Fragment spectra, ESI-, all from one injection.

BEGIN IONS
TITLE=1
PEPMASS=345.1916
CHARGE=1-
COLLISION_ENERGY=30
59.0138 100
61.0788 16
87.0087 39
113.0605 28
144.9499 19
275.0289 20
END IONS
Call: The ion is C17H29O7-. Confidence 0.97. RT = 1703 s.
Fragment ions: 59.0138 C2H3O2-; 87.0087 C3H3O3-; 113.0605 C6H9O2-

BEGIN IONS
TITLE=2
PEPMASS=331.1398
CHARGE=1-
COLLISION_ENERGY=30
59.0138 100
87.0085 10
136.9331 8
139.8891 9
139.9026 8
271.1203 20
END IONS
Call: The ion is C15H23O8-. Confidence 0.99. RT = 1704 s.
Fragment ions: 59.0138 C2H3O2-; 87.0085 C3H3O3-

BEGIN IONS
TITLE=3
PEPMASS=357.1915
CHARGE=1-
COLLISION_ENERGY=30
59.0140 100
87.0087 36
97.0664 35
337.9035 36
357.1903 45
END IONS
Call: The ion is C18H29O7-. Confidence 0.96. RT = 1704 s.
Fragment ions: 59.0140 C2H3O2-; 87.0087 C3H3O3-; 97.0664 C6H9O-; 357.1903 C18H29O7- (precursor)

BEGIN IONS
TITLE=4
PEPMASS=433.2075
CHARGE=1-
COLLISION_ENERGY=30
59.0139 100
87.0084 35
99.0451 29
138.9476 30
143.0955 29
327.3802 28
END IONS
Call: The ion is C20H33O10-. Confidence 0.98. RT = 1704 s.
Fragment ions: 59.0139 C2H3O2-; 87.0084 C3H3O3-; 99.0451 C5H7O2-

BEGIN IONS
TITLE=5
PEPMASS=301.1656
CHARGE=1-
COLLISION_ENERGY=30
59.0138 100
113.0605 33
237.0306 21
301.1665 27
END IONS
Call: The ion is C15H25O6-. Confidence 0.95. RT = 1704 s.
Fragment ions: 59.0138 C2H3O2-; 113.0605 C6H9O2-; 301.1665 C15H25O6- (precursor)

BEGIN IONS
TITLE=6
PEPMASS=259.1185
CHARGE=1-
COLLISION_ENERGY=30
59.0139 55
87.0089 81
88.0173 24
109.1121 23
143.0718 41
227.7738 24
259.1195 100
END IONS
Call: The ion is C12H19O6-. Confidence 0.99. RT = 1705 s.
Fragment ions: 59.0139 C2H3O2-; 87.0089 C3H3O3-; 143.0718 C7H11O3-; 259.1195 C12H19O6- (precursor)

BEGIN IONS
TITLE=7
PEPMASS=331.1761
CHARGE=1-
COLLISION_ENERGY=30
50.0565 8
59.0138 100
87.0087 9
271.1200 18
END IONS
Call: The ion is C16H27O7-. Confidence 0.98. RT = 1705 s.
Fragment ions: 59.0138 C2H3O2-; 87.0087 C3H3O3-

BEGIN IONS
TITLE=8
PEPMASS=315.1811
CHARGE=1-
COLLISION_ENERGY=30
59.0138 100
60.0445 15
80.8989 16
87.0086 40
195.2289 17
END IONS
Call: The ion is C16H27O6-. Confidence 0.94. RT = 1705 s.
Fragment ions: 59.0138 C2H3O2-; 87.0086 C3H3O3-

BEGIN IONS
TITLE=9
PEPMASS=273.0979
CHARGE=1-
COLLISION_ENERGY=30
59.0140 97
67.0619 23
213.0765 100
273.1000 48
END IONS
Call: The ion is C12H17O7-. Confidence 0.92. RT = 1706 s.
Fragment ions: 59.0140 C2H3O2-; 213.0765 C10H13O5- loss of C2H4O2; 273.1000 C12H17O7- (precursor)

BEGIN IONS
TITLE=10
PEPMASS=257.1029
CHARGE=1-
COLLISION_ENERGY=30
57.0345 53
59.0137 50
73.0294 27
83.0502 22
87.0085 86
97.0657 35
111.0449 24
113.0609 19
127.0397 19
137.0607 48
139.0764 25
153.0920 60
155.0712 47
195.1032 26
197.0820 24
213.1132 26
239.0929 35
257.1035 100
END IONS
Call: The ion is C12H17O6-. Confidence 0.99. RT = 1707 s.
Fragment ions: 57.0345 C3H5O-; 59.0137 C2H3O2-; 73.0294 C3H5O2-; 83.0502 C5H7O-; 87.0085 C3H3O3-; 97.0657 C6H9O-; 111.0449 C6H7O2-; 113.0609 C6H9O2-; 127.0397 C6H7O3-; 137.0607 C8H9O2-; 139.0764 C8H11O2-; 153.0920 C9H13O2-; 155.0712 C8H11O3-; 195.1032 C11H15O3- loss of CH2O3; 197.0820 C10H13O4- loss of C2H4O2; 213.1132 C11H17O4- loss of CO2; 239.0929 C12H15O5- loss of H2O; 257.1035 C12H17O6- (precursor)

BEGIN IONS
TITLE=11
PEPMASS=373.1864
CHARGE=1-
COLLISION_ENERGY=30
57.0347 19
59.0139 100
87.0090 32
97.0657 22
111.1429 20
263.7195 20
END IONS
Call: The ion is C18H29O8-. Confidence 0.98. RT = 1707 s.
Fragment ions: 57.0347 C3H5O-; 59.0139 C2H3O2-; 87.0090 C3H3O3-; 97.0657 C6H9O-

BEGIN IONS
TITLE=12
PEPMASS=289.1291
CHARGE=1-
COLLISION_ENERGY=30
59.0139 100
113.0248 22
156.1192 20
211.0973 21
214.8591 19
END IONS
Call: Ion formula probably C13H21O7-. Confidence 0.89. RT = 1707 s.
Fragment ions: 59.0139 C2H3O2-; 113.0248 C5H5O3-; 211.0973 C11H15O4- loss of C2H6O3

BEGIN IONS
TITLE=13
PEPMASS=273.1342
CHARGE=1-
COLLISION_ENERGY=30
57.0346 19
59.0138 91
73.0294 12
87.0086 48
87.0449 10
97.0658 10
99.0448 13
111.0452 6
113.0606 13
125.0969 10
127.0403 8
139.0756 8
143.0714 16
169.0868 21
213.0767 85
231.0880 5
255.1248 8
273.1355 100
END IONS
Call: The ion is C13H21O6-. Confidence 1.00. RT = 1708 s.
Fragment ions: 57.0346 C3H5O-; 59.0138 C2H3O2-; 73.0294 C3H5O2-; 87.0086 C3H3O3-; 87.0449 C4H7O2-; 97.0658 C6H9O-; 99.0448 C5H7O2-; 111.0452 C6H7O2-; 113.0606 C6H9O2-; 125.0969 C8H13O-; 127.0403 C6H7O3-; 139.0756 C8H11O2-; 143.0714 C7H11O3-; 169.0868 C9H13O3-; 213.0767 C10H13O5- loss of C3H8O; 231.0880 C10H15O6- loss of C3H6; 255.1248 C13H19O5- loss of H2O; 273.1355 C13H21O6- (precursor)

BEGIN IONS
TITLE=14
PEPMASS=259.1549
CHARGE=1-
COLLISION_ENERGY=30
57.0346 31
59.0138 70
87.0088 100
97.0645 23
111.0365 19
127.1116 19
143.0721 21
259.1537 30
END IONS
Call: The ion is C13H23O5-. Confidence 1.00. RT = 1708 s.
Fragment ions: 57.0346 C3H5O-; 59.0138 C2H3O2-; 87.0088 C3H3O3-; 143.0721 C7H11O3-; 259.1537 C13H23O5- (precursor)

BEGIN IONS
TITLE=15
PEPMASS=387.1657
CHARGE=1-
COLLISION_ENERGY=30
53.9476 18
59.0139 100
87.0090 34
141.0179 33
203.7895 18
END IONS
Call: The ion is C18H27O9-. Confidence 0.90. RT = 1708 s.
Fragment ions: 59.0139 C2H3O2-; 87.0090 C3H3O3-

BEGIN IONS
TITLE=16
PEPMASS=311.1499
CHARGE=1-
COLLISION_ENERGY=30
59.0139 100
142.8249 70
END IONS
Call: The ion is C16H23O6-. Another ion of the same compound would help confirm this. Confidence 0.92. RT = 1709 s.
Fragment ions: 59.0139 C2H3O2-

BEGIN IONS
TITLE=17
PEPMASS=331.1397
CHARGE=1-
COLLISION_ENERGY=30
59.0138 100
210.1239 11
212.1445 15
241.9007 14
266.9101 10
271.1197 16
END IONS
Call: The ion is C15H23O8-. Confidence 0.93. RT = 1710 s.
Fragment ions: 59.0138 C2H3O2-; 271.1197 C13H19O6- loss of C2H4O2

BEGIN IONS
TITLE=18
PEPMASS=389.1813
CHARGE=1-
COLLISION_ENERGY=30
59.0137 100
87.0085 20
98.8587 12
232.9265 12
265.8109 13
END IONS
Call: The ion is C18H29O9-. Confidence 0.97. RT = 1710 s.
Fragment ions: 59.0137 C2H3O2-; 87.0085 C3H3O3-

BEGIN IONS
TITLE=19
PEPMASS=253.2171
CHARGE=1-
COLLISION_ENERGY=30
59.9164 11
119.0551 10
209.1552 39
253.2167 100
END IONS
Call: The ion is C16H29O2-. Confidence 1.00. RT = 1710 s.
Fragment ions: 209.1552 C13H21O2- loss of C3H8; 253.2167 C16H29O2- (precursor)

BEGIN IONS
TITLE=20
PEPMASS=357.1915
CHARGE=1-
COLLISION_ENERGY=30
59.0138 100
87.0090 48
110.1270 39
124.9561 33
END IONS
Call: The ion is C18H29O7-. Confidence 0.95. RT = 1710 s.
Fragment ions: 59.0138 C2H3O2-; 87.0090 C3H3O3-

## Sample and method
Organism or sample type: Caenorhabditis elegans
Acquired on: Thermo Orbitrap ID-X Tribrid
This injection: method: negative mode lipidomics, C18; genotype: osm-8(dr170) ptr-23(dr180) double mutant; material: whole worms (day 1 adults); time: day 1 adult; medium: NGM plates with OP50, 51 mM NaCl; sample source: C.Elegans tissue
Study: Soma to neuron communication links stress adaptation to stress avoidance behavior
